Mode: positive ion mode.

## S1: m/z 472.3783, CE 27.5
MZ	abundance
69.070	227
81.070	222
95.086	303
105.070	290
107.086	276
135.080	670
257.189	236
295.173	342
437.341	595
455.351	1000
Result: Ion formula C30H50NO3+; adduct and structure open.
Peak formulas, by exact mass: 69.070 C5H9+ | 81.070 C6H9+ | 95.086 C7H11+ | 105.070 C8H9+ | 107.086 C8H11+ | 135.080 C9H11O+ | 437.341 C30H45O2+ | 455.351 C30H47O3+

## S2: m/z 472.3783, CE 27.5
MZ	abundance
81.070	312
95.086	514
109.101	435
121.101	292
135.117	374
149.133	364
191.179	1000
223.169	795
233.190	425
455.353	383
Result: Ion formula C30H50NO3+; adduct and structure open.
Peak formulas, by exact mass: 81.070 C6H9+ | 95.086 C7H11+ | 109.101 C8H13+ | 121.101 C9H13+ | 135.117 C10H15+ | 149.133 C11H17+ | 191.179 C14H23+ | 223.169 C14H23O2+ | 233.190 C16H25O+ | 455.353 C30H47O3+

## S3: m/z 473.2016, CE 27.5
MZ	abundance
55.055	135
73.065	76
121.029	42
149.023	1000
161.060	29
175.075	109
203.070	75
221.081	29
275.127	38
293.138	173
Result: Likely formula C22H32O11 ([M+H]+, ion C22H33O11+).
Peak formulas, by exact mass: 55.055 C4H7+ | 73.065 C4H9O+ | 121.029 C7H5O2+ | 149.023 C8H5O3+ | 175.075 C11H11O2+ | 203.070 C12H11O3+ | 293.138 C16H21O5+

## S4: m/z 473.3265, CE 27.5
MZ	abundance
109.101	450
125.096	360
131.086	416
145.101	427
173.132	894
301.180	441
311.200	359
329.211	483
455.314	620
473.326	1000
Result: Ion formula C29H45O5+; adduct and structure open.
Peak formulas, by exact mass: 109.101 C8H13+ | 125.096 C8H13O+ | 131.086 C10H11+ | 145.101 C11H13+ | 173.132 C13H17+ | 301.180 C19H25O3+ | 311.200 C21H27O2+ | 329.211 C21H29O3+ | 455.314 C29H43O4+ | 473.326 C29H45O5+ (precursor)

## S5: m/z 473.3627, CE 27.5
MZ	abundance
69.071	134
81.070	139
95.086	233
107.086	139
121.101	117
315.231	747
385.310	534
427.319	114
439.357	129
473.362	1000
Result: Ion formula C30H49O4+; adduct and structure open.
Peak formulas, by exact mass: 69.071 C5H9+ | 81.070 C6H9+ | 95.086 C7H11+ | 107.086 C8H11+ | 121.101 C9H13+ | 315.231 C21H31O2+ | 385.310 C26H41O2+ | 473.362 C30H49O4+ (precursor)

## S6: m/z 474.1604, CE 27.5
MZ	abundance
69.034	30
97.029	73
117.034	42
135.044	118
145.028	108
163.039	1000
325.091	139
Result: Ion formula C20H28NO12+; adduct and structure open.
Peak formulas, by exact mass: 97.029 C5H5O2+ | 117.034 C8H5O+ | 135.044 C8H7O2+ | 145.028 C9H5O2+ | 163.039 C9H7O3+ | 325.091 C15H17O8+

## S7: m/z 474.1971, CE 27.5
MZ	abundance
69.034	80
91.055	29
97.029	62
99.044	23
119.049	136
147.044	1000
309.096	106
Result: Likely formula C21H28O11 ([M+NH4]+, ion C21H32NO11+). Likely class: Cinnamic acids and derivatives.
Peak formulas, by exact mass: 69.034 C4H5O+ | 97.029 C5H5O2+ | 119.049 C8H7O+ | 147.044 C9H7O2+ | 309.096 C15H17O7+

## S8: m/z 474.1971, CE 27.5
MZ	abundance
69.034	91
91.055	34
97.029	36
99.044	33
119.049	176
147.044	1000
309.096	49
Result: Likely formula C21H28O11 ([M+NH4]+, ion C21H32NO11+).
Peak formulas, by exact mass: 69.034 C4H5O+ | 119.049 C8H7O+ | 147.044 C9H7O2+ | 309.096 C15H17O7+

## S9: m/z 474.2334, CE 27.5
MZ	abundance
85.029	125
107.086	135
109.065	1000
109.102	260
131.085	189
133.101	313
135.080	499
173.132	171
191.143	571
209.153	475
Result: Likely formula C22H32O10 ([M+NH4]+, ion C22H36NO10+).
Peak formulas, by exact mass: 85.029 C4H5O2+ | 107.086 C8H11+ | 109.065 C7H9O+ | 109.102 C8H13+ | 131.085 C10H11+ | 133.101 C10H13+ | 135.080 C9H11O+ | 173.132 C13H17+ | 191.143 C13H19O+ | 209.153 C13H21O2+

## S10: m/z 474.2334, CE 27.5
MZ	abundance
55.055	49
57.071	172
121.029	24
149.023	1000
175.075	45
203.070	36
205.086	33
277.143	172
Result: Likely formula C22H32O10 ([M+NH4]+, ion C22H36NO10+).
Peak formulas, by exact mass: 55.055 C4H7+ | 57.071 C4H9+ | 149.023 C8H5O3+ | 175.075 C11H11O2+ | 277.143 C16H21O4+

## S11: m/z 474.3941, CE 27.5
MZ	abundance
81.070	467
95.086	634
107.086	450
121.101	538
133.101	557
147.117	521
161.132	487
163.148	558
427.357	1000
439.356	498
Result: Ion formula C30H52NO3+; adduct and structure open.
Peak formulas, by exact mass: 81.070 C6H9+ | 95.086 C7H11+ | 107.086 C8H11+ | 121.101 C9H13+ | 133.101 C10H13+ | 147.117 C11H15+ | 161.132 C12H17+ | 163.148 C12H19+ | 427.357 C29H47O2+ | 439.356 C30H47O2+

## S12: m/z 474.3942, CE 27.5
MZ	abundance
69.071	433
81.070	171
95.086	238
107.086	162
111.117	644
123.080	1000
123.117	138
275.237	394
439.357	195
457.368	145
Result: Likely formula C30H48O3 ([M+NH4]+, ion C30H52NO3+).
Peak formulas, by exact mass: 69.071 C5H9+ | 81.070 C6H9+ | 95.086 C7H11+ | 107.086 C8H11+ | 111.117 C8H15+ | 123.080 C8H11O+ | 123.117 C9H15+ | 275.237 C19H31O+ | 439.357 C30H47O2+ | 457.368 C30H49O3+

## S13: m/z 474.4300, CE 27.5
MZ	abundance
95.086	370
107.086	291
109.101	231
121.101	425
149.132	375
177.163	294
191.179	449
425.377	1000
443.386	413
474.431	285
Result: Ion formula C31H56NO2+; adduct and structure open.
Peak formulas, by exact mass: 95.086 C7H11+ | 107.086 C8H11+ | 109.101 C8H13+ | 121.101 C9H13+ | 149.132 C11H17+ | 177.163 C13H21+ | 191.179 C14H23+ | 425.377 C30H49O+ | 474.431 C31H56NO2+ (precursor)

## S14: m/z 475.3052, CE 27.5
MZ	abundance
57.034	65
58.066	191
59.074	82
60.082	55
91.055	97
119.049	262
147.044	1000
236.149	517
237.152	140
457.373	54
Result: Ion formula C28H43O6+; adduct and structure open. Likely class: Cinnamic acids and derivatives.
Peak formulas, by exact mass: 57.034 C3H5O+ | 91.055 C7H7+ | 119.049 C8H7O+ | 147.044 C9H7O2+

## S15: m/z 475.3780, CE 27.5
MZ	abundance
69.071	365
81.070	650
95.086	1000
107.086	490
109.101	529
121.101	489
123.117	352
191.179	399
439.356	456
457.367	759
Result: Level 3: related to the [M+H-H2O]+ ion of Panaxatriol, CC1(C)CCCC(C)(C2CCC3(C)C2C(O)CC2C4(C)CCC(O)C(C)(C)C4C(O)CC23C)O1, with +O (+15.9949 Da). Ion formula C30H51O4+. Likely change: an extra oxygen (hydroxylated or oxidized form). The scaffold is a hypothesis.
Peak formulas, by exact mass: 69.071 C5H9+ | 81.070 C6H9+ | 95.086 C7H11+ | 107.086 C8H11+ | 109.101 C8H13+ | 121.101 C9H13+ | 123.117 C9H15+ | 439.356 C30H47O2+ | 457.367 C30H49O3+

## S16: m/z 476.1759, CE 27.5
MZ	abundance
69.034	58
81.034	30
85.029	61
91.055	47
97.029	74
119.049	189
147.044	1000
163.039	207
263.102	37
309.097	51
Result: Likely formula C20H26O12 ([M+NH4]+, ion C20H30NO12+).
Possible structures for C20H26O12 [M+NH4]+ (probability): O=C(C=Cc1ccc(O)cc1)OCC1(O)COC(OCC2OC(O)C(O)C(O)C2O)C1O (in silico) 10% | O=C(O)CC(OC1OC(COC(=O)C=Cc2ccc(O)cc2)C(O)C(O)C1O)C(O)CO 7% | something else 83%
Peak formulas, by exact mass: 69.034 C4H5O+ | 85.029 C4H5O2+ | 91.055 C7H7+ | 97.029 C5H5O2+ | 119.049 C8H7O+ | 147.044 C9H7O2+ | 163.039 C9H7O3+ | 309.097 C15H17O7+

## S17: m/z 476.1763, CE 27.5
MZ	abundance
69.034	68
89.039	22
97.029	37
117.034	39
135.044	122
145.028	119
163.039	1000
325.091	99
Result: Likely formula C20H26O12 ([M+NH4]+, ion C20H30NO12+).
Peak formulas, by exact mass: 69.034 C4H5O+ | 135.044 C8H7O2+ | 145.028 C9H5O2+ | 163.039 C9H7O3+ | 325.091 C15H17O8+

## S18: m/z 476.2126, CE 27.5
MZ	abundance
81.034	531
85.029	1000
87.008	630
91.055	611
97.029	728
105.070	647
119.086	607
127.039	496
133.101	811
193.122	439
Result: Likely formula C21H30O11 ([M+NH4]+, ion C21H34NO11+).
Peak formulas, by exact mass: 81.034 C5H5O+ | 85.029 C4H5O2+ | 87.008 C3H3O3+ | 91.055 C7H7+ | 97.029 C5H5O2+ | 105.070 C8H9+ | 119.086 C9H11+ | 127.039 C6H7O3+ | 133.101 C10H13+ | 193.122 C12H17O2+

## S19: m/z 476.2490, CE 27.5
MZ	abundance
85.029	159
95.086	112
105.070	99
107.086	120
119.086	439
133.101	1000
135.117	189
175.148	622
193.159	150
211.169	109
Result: Likely formula C22H34O10 ([M+NH4]+, ion C22H38NO10+). Likely class: Prenol lipids.
Peak formulas, by exact mass: 85.029 C4H5O2+ | 95.086 C7H11+ | 105.070 C8H9+ | 107.086 C8H11+ | 119.086 C9H11+ | 133.101 C10H13+ | 135.117 C10H15+ | 175.148 C13H19+ | 193.159 C13H21O+ | 211.169 C13H23O2+

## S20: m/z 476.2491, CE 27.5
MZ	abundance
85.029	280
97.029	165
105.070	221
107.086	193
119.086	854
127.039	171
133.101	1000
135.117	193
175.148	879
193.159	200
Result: Likely formula C22H34O10 ([M+NH4]+, ion C22H38NO10+).
Peak formulas, by exact mass: 85.029 C4H5O2+ | 97.029 C5H5O2+ | 105.070 C8H9+ | 107.086 C8H11+ | 119.086 C9H11+ | 127.039 C6H7O3+ | 133.101 C10H13+ | 135.117 C10H15+ | 175.148 C13H19+ | 193.159 C13H21O+

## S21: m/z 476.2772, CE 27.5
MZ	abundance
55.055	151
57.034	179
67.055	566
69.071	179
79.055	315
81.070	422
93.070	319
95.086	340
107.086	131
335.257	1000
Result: lysophosphatidylethanolamine; LPE 18:3; C23H42NO7P; [M+H]+. Double-bond position and branching are not determined.
Peak formulas, by exact mass: 55.055 C4H7+ | 57.034 C3H5O+ | 67.055 C5H7+ | 69.071 C5H9+ | 79.055 C6H7+ | 81.070 C6H9+ | 93.070 C7H9+ | 95.086 C7H11+ | 107.086 C8H11+ | 335.257 C21H35O3+

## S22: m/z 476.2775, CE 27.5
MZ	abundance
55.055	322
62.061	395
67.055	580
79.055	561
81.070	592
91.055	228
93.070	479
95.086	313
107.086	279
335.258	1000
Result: Lipid: LPE 18:3 (C23H42NO7P, [M+H]+).
Peak formulas, by exact mass: 55.055 C4H7+ | 62.061 C2H8NO+ | 67.055 C5H7+ | 79.055 C6H7+ | 81.070 C6H9+ | 91.055 C7H7+ | 93.070 C7H9+ | 95.086 C7H11+ | 107.086 C8H11+ | 335.258 C21H35O3+

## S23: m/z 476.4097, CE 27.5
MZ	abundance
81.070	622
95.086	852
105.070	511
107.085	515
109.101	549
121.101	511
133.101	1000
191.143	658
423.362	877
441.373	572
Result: Likely formula C30H50O3 ([M+NH4]+, ion C30H54NO3+).
Peak formulas, by exact mass: 81.070 C6H9+ | 95.086 C7H11+ | 105.070 C8H9+ | 107.085 C8H11+ | 109.101 C8H13+ | 121.101 C9H13+ | 133.101 C10H13+ | 191.143 C13H19O+ | 423.362 C30H47O+ | 441.373 C30H49O2+

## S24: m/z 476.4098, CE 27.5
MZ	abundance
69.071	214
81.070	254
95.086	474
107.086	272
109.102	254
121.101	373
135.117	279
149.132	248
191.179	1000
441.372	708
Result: Ion formula C30H54NO3+; adduct and structure open.
Peak formulas, by exact mass: 69.071 C5H9+ | 81.070 C6H9+ | 95.086 C7H11+ | 107.086 C8H11+ | 109.102 C8H13+ | 121.101 C9H13+ | 135.117 C10H15+ | 149.132 C11H17+ | 191.179 C14H23+ | 441.372 C30H49O2+

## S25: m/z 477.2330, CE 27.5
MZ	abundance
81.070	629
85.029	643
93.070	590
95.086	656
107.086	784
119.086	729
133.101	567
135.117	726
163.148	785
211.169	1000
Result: Likely formula C22H36O11 ([M+H]+, ion C22H37O11+).
Peak formulas, by exact mass: 81.070 C6H9+ | 85.029 C4H5O2+ | 93.070 C7H9+ | 95.086 C7H11+ | 107.086 C8H11+ | 119.086 C9H11+ | 133.101 C10H13+ | 135.117 C10H15+ | 163.148 C12H19+ | 211.169 C13H23O2+

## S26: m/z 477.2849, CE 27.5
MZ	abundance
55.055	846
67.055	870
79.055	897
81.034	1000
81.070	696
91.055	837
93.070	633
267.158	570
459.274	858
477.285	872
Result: Ion formula C27H41O7+; adduct and structure open.
Peak formulas, by exact mass: 55.055 C4H7+ | 67.055 C5H7+ | 79.055 C6H7+ | 81.034 C5H5O+ | 81.070 C6H9+ | 91.055 C7H7+ | 93.070 C7H9+ | 459.274 C27H39O6+ | 477.285 C27H41O7+ (precursor)

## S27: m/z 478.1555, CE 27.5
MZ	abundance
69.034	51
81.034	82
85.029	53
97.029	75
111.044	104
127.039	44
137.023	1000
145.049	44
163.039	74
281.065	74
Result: Likely formula C19H24O13 ([M+NH4]+, ion C19H28NO13+).
Peak formulas, by exact mass: 69.034 C4H5O+ | 81.034 C5H5O+ | 85.029 C4H5O2+ | 97.029 C5H5O2+ | 111.044 C6H7O2+ | 127.039 C6H7O3+ | 137.023 C7H5O3+ | 145.049 C6H9O4+ | 163.039 C9H7O3+ | 281.065 C13H13O7+

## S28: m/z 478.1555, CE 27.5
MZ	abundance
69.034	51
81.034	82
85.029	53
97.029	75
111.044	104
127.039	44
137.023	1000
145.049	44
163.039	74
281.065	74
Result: Likely formula C19H24O13 ([M+NH4]+, ion C19H28NO13+).
Peak formulas, by exact mass: 69.034 C4H5O+ | 81.034 C5H5O+ | 85.029 C4H5O2+ | 97.029 C5H5O2+ | 111.044 C6H7O2+ | 127.039 C6H7O3+ | 137.023 C7H5O3+ | 145.049 C6H9O4+ | 163.039 C9H7O3+ | 281.065 C13H13O7+

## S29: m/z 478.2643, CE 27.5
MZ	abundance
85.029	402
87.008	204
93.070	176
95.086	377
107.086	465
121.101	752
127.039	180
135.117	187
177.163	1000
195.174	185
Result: Likely formula C22H36O10 ([M+NH4]+, ion C22H40NO10+).
Peak formulas, by exact mass: 85.029 C4H5O2+ | 87.008 C3H3O3+ | 93.070 C7H9+ | 95.086 C7H11+ | 107.086 C8H11+ | 121.101 C9H13+ | 127.039 C6H7O3+ | 135.117 C10H15+ | 177.163 C13H21+ | 195.174 C13H23O+

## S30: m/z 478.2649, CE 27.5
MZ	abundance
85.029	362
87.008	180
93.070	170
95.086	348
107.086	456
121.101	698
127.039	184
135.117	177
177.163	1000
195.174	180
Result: Likely formula C22H36O10 ([M+NH4]+, ion C22H40NO10+).
Peak formulas, by exact mass: 85.029 C4H5O2+ | 87.008 C3H3O3+ | 93.070 C7H9+ | 95.086 C7H11+ | 107.086 C8H11+ | 121.101 C9H13+ | 127.039 C6H7O3+ | 135.117 C10H15+ | 177.163 C13H21+ | 195.174 C13H23O+

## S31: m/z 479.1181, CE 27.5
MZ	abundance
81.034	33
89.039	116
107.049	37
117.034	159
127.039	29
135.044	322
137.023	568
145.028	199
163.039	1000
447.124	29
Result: Ion formula C22H23O12+; adduct and structure open.
Peak formulas, by exact mass: 89.039 C7H5+ | 117.034 C8H5O+ | 135.044 C8H7O2+ | 137.023 C7H5O3+ | 145.028 C9H5O2+ | 163.039 C9H7O3+

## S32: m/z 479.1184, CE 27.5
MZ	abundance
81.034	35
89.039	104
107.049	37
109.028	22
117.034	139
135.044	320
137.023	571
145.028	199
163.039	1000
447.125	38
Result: Ion formula C22H23O12+; adduct and structure open.
Peak formulas, by exact mass: 89.039 C7H5+ | 117.034 C8H5O+ | 135.044 C8H7O2+ | 137.023 C7H5O3+ | 145.028 C9H5O2+ | 163.039 C9H7O3+

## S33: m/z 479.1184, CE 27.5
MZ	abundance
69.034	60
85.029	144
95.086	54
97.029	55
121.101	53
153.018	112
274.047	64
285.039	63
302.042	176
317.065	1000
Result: C22H22O12, seen as [M+H]+. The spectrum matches Isorhamnetin-3-O-glucoside, COc1cc(-c2oc3cc(O)cc(O)c3c(=O)c2OC2OC(CO)C(O)C(O)C2O)ccc1O (MSI level 2). Isomers are not excluded.
Peak formulas, by exact mass: 69.034 C4H5O+ | 85.029 C4H5O2+ | 97.029 C5H5O2+ | 153.018 C7H5O4+ | 285.039 C15H9O6+ | 302.042 C15H10O7+• | 317.065 C16H13O7+

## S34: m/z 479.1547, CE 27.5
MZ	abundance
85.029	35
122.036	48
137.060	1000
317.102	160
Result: Ion formula C23H27O11+; adduct and structure open.
Peak formulas, by exact mass: 137.060 C8H9O2+ | 317.102 C17H17O6+

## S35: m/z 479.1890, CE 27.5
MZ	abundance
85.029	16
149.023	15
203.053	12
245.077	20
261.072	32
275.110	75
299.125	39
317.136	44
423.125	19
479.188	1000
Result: Likely formula C22H32O10 ([M+Na]+, ion C22H32NaO10+).
Peak formulas, by exact mass: 85.029 C4H5O2+ | 149.023 C8H5O3+ | 203.053 C6H12NaO6+ | 275.110 C10H20NaO7+ | 299.125 C16H20NaO4+ | 317.136 C16H22NaO5+ | 479.188 C22H32NaO10+ (precursor)

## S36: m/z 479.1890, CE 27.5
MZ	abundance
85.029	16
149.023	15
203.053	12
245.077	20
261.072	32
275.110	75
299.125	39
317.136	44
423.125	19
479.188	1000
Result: Likely formula C22H32O10 ([M+Na]+, ion C22H32NaO10+).
Peak formulas, by exact mass: 85.029 C4H5O2+ | 149.023 C8H5O3+ | 203.053 C6H12NaO6+ | 275.110 C10H20NaO7+ | 299.125 C16H20NaO4+ | 317.136 C16H22NaO5+ | 479.188 C22H32NaO10+ (precursor)

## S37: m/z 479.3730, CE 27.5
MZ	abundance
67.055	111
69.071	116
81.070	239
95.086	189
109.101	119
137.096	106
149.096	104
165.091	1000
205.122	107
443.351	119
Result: Ion formula C29H51O5+; adduct and structure open.
Peak formulas, by exact mass: 67.055 C5H7+ | 69.071 C5H9+ | 81.070 C6H9+ | 95.086 C7H11+ | 109.101 C8H13+ | 137.096 C9H13O+ | 149.096 C10H13O+ | 165.091 C10H13O2+ | 205.122 C13H17O2+ | 443.351 C29H47O3+

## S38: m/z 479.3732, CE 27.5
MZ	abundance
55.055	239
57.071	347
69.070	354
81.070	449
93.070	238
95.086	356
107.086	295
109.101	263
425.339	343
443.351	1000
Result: Likely formula C29H50O5 ([M+H]+, ion C29H51O5+).
Peak formulas, by exact mass: 55.055 C4H7+ | 57.071 C4H9+ | 69.070 C5H9+ | 81.070 C6H9+ | 93.070 C7H9+ | 95.086 C7H11+ | 107.086 C8H11+ | 109.101 C8H13+ | 443.351 C29H47O3+

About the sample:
Source given for the study: Alsophila spinulosa
MS platform: Q Exactive
Data set: Reference metabolome of Alsophila spinulosa, several tissues, redundant spectra removed
